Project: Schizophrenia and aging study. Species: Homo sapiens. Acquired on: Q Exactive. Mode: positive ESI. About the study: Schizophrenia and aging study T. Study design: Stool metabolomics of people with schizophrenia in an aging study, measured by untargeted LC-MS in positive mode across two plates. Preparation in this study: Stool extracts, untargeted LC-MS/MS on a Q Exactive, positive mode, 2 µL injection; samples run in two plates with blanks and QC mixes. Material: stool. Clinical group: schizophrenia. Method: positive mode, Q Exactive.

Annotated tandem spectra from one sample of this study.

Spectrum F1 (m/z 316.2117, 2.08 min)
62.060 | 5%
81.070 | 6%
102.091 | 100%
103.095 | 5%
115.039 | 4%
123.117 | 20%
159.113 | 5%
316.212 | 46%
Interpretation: C16H30NO5+; most likely C16H29NO5 as [M+H]+. No structure assigned. Estimated probability 0.91.
Chance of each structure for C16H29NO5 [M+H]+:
- 11% COC(=O)CCC(=O)OCCN1C(C)(C)CC(O)CC1(C)C
- 3% CC1(C)CC(OC(=O)CCCC(=O)O)CC(C)(C)N1CCO (in silico)
- 3% COC(=O)CCC(=O)OC1CC(C)(C)N(CCO)C(C)(C)C1 (in silico)
- 83% none of these

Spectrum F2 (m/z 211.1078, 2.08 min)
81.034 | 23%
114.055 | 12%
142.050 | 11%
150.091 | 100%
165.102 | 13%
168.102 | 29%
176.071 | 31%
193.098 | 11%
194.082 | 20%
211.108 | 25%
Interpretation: C10H15N2O3+; most likely C10H14N2O3 as [M+H]+. No structure assigned. Estimated probability 0.93.
Chance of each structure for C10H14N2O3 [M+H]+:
- 10% NC(=O)c1ccn(CCCCC(=O)O)c1 (in silico)
- 90% none of these

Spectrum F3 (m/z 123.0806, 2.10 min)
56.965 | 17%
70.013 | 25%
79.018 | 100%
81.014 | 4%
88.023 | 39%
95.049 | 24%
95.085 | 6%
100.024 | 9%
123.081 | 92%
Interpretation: C8H11O+; most likely C8H10O as [M+H]+. No structure assigned. Estimated probability 0.98.

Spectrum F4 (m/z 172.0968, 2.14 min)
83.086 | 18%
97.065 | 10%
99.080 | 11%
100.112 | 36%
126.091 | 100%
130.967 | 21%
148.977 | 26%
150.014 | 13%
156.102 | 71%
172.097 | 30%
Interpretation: Main product ions: 126.091 C7H12NO+, 100.112 C6H14N+, 83.086 C6H11+. Ion formula C8H14NO3+; adduct and structure open. Estimated probability 0.98.

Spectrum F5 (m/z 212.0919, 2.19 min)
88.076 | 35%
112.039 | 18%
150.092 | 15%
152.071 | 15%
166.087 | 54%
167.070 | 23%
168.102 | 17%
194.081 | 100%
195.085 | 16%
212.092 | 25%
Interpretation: C10H14NO4+; most likely C10H13NO4 as [M+H]+. No structure assigned. Estimated probability 0.91.
